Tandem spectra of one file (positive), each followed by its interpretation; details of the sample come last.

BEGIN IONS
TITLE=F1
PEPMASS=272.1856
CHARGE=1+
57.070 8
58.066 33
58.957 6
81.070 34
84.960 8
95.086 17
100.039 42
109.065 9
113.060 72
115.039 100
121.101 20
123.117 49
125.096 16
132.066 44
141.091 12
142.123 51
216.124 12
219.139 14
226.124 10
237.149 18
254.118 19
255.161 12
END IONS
Composition C14H26NO4+; not identified further. Confidence 0.98. Observed at 166 s.
Annotated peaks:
  57.070: C4H9+
  81.070: C6H9+
  95.086: C7H11+
  109.065: C7H9O+
  113.060: C6H9O2+
  115.039: C5H7O3+
  121.101: C9H13+
  123.117: C9H15+
  125.096: C8H13O+
  141.091: C8H13O2+
  216.124: C10H18NO4+ (C4H8 lost)
  219.139: C14H19O2+ (2 H2O + NH3 lost)
  237.149: C14H21O3+ (H2O + NH3 lost)

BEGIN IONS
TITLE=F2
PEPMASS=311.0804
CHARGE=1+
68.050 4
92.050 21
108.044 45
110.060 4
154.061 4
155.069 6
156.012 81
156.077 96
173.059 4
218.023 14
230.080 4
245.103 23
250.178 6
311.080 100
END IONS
[M+H]+, C12H14N4O4S, COc1cc(NS(=O)(=O)c2ccc(N)cc2)nc(OC)n1, Sulfadimethoxine [level 2] Ambiguous: Sulfadoxine (COc1ncnc(NS(=O)(=O)c2ccc(N)cc2)c1OC) fits too. Belongs to Benzenoids > Benzene and substituted derivatives. Observed at 155 s.
Annotated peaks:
  92.050: C6H6N+
  108.044: C6H6NO+
  110.060: C6H8NO+
  154.061: C6H8N3O2+
  156.012: C6H6NO2S+
  156.077: C6H10N3O2+
  218.023: C6H8N3O4S+ (C6H7N lost)
  245.103: C12H13N4O2+ (H2O2S lost)
  311.080: precursor

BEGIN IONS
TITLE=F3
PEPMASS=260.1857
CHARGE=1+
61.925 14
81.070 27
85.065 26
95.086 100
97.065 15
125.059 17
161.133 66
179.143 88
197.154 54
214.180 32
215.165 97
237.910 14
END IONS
Composition C13H26NO4+; not identified further. Confidence 0.96. Observed at 156 s.
Annotated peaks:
  81.070: C6H9+
  85.065: C5H9O+
  95.086: C7H11+
  97.065: C6H9O+
  125.059: C7H9O2+
  161.133: C12H17+ (CH9NO4 lost)
  179.143: C12H19O+ (CH7NO3 lost)
  197.154: C12H21O2+ (CH5NO2 lost)
  214.180: C12H24NO2+ (CH2O2 lost)
  215.165: C12H23O3+ (CH3NO lost)

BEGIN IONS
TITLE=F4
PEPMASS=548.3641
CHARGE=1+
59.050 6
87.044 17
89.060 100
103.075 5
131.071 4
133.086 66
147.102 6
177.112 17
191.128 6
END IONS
C24H54NO12+; most likely C24H50O12 as [M+NH4]+. No structure assigned. Likely class: Organooxygen compounds. Confidence 0.93. Observed at 138 s.
Chance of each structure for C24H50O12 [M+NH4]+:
  0.13 CCOCCOCCOCCOCCOCCOCCOCCOCCOCCOCCOCCO (in silico)
  0.87 none of these
Annotated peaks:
  59.050: C3H7O+
  87.044: C4H7O2+
  89.060: C4H9O2+
  103.075: C5H11O2+
  131.071: C6H11O3+
  133.086: C6H13O3+
  147.102: C7H15O3+
  177.112: C8H17O4+
  191.128: C9H19O4+

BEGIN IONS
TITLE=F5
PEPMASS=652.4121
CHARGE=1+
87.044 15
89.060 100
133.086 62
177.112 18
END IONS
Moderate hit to HO-PEG14-OH, O(CCOCCOCCO)CCOCCOCCOCCOCCOCCOCCOCCOCCOCCOCCO; C28H58O15 as [M+NH4]+. The formula is firmer than the structure. Observed at 132 s.
Annotated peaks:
  87.044: C4H7O2+
  89.060: C4H9O2+
  133.086: C6H13O3+
  177.112: C8H17O4+

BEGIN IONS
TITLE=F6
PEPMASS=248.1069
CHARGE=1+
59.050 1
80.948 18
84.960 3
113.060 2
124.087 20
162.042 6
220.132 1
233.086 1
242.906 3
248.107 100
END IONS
Unknown. Observed at 162 s.

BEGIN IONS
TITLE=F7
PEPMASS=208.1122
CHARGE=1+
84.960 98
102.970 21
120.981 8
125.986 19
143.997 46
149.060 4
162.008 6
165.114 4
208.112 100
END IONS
Not annotated. Observed at 148 s.

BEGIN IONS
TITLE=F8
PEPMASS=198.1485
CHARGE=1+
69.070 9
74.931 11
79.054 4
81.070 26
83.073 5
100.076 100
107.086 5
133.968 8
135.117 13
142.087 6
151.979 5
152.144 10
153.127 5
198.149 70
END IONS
Composition C11H20NO2+; not identified further. Confidence 0.95. Observed at 150 s.
Annotated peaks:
  69.070: C5H9+
  79.054: C6H7+
  81.070: C6H9+
  100.076: C5H10NO+ (C6H10O lost)
  107.086: C8H11+ (C3H9NO2 lost)
  135.117: C10H15+ (CH5NO2 lost)
  142.087: C7H12NO2+ (C4H8 lost)
  152.144: C10H18N+ (CH2O2 lost)
  153.127: C10H17O+ (CH3NO lost)
  198.149: precursor

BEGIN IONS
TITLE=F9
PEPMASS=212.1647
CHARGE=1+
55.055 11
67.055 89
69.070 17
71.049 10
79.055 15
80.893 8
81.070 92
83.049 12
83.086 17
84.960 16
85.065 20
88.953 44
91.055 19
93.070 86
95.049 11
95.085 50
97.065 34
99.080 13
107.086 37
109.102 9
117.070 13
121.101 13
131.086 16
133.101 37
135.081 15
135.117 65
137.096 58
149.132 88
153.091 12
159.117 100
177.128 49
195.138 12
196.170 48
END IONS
Composition C12H22NO2+; not identified further. Confidence 1.00. Observed at 138 s.
Annotated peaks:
  55.055: C4H7+
  67.055: C5H7+
  69.070: C5H9+
  71.049: C4H7O+
  79.055: C6H7+
  81.070: C6H9+
  83.049: C5H7O+
  83.086: C6H11+
  85.065: C5H9O+
  91.055: C7H7+
  93.070: C7H9+
  95.049: C6H7O+
  95.085: C7H11+
  97.065: C6H9O+
  99.080: C6H11O+
  107.086: C8H11+
  109.102: C8H13+
  117.070: C9H9+ (C3H13NO2 lost)
  121.101: C9H13+ (C3H9NO2 lost)
  131.086: C10H11+ (C2H11NO2 lost)
  133.101: C10H13+ (C2H9NO2 lost)
  135.081: C9H11O+ (C3H11NO lost)
  135.117: C10H15+ (C2H7NO2 lost)
  137.096: C9H13O+ (C3H9NO lost)
  149.132: C11H17+ (CH5NO2 lost)
  153.091: C9H13O2+ (C3H9N lost)
  159.117: C12H15+ (2 H2O + NH3 lost)
  177.128: C12H17O+ (H2O + NH3 lost)
  195.138: C12H19O2+ (NH3 lost)

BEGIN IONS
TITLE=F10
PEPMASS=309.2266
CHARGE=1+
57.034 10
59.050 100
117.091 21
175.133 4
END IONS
Composition C15H33O6+; not identified further. Likely class: Organooxygen compounds. Confidence 1.00. Observed at 148 s.
Annotated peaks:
  57.034: C3H5O+
  59.050: C3H7O+
  117.091: C6H13O2+
  175.133: C9H19O3+

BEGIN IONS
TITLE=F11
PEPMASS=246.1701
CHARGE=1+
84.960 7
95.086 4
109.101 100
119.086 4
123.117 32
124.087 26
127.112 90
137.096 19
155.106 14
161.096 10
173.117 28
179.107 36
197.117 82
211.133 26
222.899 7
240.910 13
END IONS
C12H24NO4+; most likely C12H20O4 as [M+NH4]+. No structure assigned. Likely class: Keto acids and derivatives. Confidence 0.99. Observed at 168 s.
Annotated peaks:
  95.086: C7H11+
  109.101: C8H13+
  119.086: C9H11+
  123.117: C9H15+
  127.112: C8H15O+
  137.096: C9H13O+
  155.106: C9H15O2+ (C3H9NO2 lost)
  161.096: C11H13O+ (CH11NO3 lost)
  173.117: C9H17O3+ (C3H7NO lost)
  179.107: C11H15O2+ (CH9NO2 lost)
  197.117: C11H17O3+ (CH7NO lost)
  211.133: C12H19O3+ (H2O + NH3 lost)

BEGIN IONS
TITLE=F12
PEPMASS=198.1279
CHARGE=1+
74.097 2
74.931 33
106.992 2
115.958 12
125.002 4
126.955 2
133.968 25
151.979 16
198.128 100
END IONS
Unknown. Observed at 145 s.

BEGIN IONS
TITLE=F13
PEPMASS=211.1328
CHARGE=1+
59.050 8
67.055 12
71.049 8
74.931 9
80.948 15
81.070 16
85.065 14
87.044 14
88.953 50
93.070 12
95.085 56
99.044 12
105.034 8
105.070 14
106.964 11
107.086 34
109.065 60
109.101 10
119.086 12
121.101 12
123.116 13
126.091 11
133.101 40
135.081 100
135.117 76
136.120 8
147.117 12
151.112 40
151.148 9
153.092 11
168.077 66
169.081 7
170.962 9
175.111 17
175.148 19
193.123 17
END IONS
C12H19O3+; most likely C12H18O3 as [M+H]+. No structure assigned. Confidence 0.96. Observed at 164 s.
Annotated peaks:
  59.050: C3H7O+
  67.055: C5H7+
  71.049: C4H7O+
  81.070: C6H9+
  85.065: C5H9O+
  87.044: C4H7O2+
  93.070: C7H9+
  95.085: C7H11+
  99.044: C5H7O2+
  105.034: C7H5O+
  105.070: C8H9+
  107.086: C8H11+
  109.065: C7H9O+
  109.101: C8H13+
  119.086: C9H11+ (C3H8O3 lost)
  121.101: C9H13+ (C3H6O3 lost)
  123.116: C9H15+ (C3H4O3 lost)
  133.101: C10H13+ (C2H6O3 lost)
  135.081: C9H11O+ (C3H8O2 lost)
  135.117: C10H15+ (C2H4O3 lost)
  147.117: C11H15+ (CH2O2 + H2O lost)
  151.112: C10H15O+ (C2H4O2 lost)
  153.092: C9H13O2+ (C3H6O lost)
  168.077: C9H12O3+•
  175.111: C12H15O+ (2 H2O lost)
  193.123: C12H17O2+ (H2O lost)

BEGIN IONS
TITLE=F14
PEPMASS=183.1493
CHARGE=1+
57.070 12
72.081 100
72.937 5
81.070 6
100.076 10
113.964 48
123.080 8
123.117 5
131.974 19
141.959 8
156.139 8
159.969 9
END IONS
C10H19N2O+; most likely C10H18N2O as [M+H]+. No structure assigned. Confidence 0.95. Observed at 160 s.
Annotated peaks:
  57.070: C4H9+
  72.081: C4H10N+
  81.070: C6H9+
  100.076: C5H10NO+ (C5H9N lost)
  123.080: C8H11O+ (C2H8N2 lost)
  123.117: C9H15+ (CH4N2O lost)
  156.139: C9H18NO+ (HCN lost)

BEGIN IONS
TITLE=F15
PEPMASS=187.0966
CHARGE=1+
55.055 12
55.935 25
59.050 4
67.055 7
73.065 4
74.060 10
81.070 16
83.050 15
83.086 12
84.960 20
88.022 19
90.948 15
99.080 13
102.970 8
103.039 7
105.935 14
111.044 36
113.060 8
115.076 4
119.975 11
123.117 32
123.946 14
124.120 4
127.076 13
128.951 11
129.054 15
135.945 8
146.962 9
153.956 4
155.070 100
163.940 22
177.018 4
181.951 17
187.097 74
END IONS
Composition C9H15O4+; not identified further. Confidence 1.00. Observed at 131 s.
Annotated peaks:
  55.055: C4H7+
  59.050: C3H7O+
  67.055: C5H7+
  73.065: C4H9O+
  81.070: C6H9+
  83.050: C5H7O+
  83.086: C6H11+
  99.080: C6H11O+ (C3H4O3 lost)
  103.039: C4H7O3+ (C5H8O lost)
  111.044: C6H7O2+ (C3H8O2 lost)
  113.060: C6H9O2+ (C3H6O2 lost)
  115.076: C6H11O2+ (C3H4O2 lost)
  127.076: C7H11O2+ (C2H4O2 lost)
  129.054: C6H9O3+ (C3H6O lost)
  155.070: C8H11O3+ (CH4O lost)
  187.097: precursor

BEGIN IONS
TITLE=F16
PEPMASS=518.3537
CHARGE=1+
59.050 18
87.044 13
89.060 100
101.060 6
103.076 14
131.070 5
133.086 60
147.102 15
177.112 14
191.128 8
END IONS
C23H52NO11+; most likely C23H48O11 as [M+NH4]+. No structure assigned. Likely class: Organooxygen compounds. Confidence 0.97. Observed at 143 s.
Annotated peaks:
  59.050: C3H7O+
  87.044: C4H7O2+
  89.060: C4H9O2+
  101.060: C5H9O2+
  103.076: C5H11O2+
  131.070: C6H11O3+
  133.086: C6H13O3+
  147.102: C7H15O3+
  177.112: C8H17O4+
  191.128: C9H19O4+

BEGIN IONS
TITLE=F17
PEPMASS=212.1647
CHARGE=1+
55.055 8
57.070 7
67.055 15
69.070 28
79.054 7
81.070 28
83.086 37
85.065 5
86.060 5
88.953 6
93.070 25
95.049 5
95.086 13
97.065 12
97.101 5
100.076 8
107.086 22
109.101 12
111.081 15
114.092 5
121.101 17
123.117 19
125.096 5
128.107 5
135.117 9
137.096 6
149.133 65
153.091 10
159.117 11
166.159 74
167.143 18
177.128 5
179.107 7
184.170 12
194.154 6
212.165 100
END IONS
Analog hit: Dodecanedioic acid | O=C(O)CCCCCCCCCCC(=O)O | [M+H-H2O]+ | delta -0.9840 | +HN -O. Ion formula C12H22NO2+. The scaffold is a hypothesis. Observed at 167 s.
Annotated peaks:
  55.055: C4H7+
  57.070: C4H9+
  67.055: C5H7+
  69.070: C5H9+
  79.054: C6H7+
  81.070: C6H9+
  83.086: C6H11+
  85.065: C5H9O+
  93.070: C7H9+
  95.086: C7H11+
  97.065: C6H9O+
  97.101: C7H13+
  107.086: C8H11+
  109.101: C8H13+
  111.081: C7H11O+
  114.092: C6H12NO+ (C6H10O lost)
  121.101: C9H13+ (C3H9NO2 lost)
  123.117: C9H15+ (C3H7NO2 lost)
  125.096: C8H13O+ (C4H9NO lost)
  135.117: C10H15+ (C2H7NO2 lost)
  149.133: C11H17+ (CH5NO2 lost)
  159.117: C12H15+ (2 H2O + NH3 lost)
  166.159: C11H20N+ (CH2O2 lost)
  167.143: C11H19O+ (CH3NO lost)
  212.165: precursor

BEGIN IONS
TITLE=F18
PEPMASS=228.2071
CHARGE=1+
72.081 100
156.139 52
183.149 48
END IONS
Composition C12H26N3O+; not identified further. Confidence 0.92. Observed at 151 s.
Annotated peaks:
  72.081: C4H10N+
  156.139: C9H18NO+ (C3H8N2 lost)
  183.149: C10H19N2O+ (C2H7N lost)

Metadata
Source given for the study: environmental samples
Mass spectrometer: Q Exactive
Preparation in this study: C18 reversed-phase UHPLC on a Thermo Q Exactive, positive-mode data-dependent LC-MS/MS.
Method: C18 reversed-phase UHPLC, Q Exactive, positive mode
Study: EMP 500 Metabolomics
Accession: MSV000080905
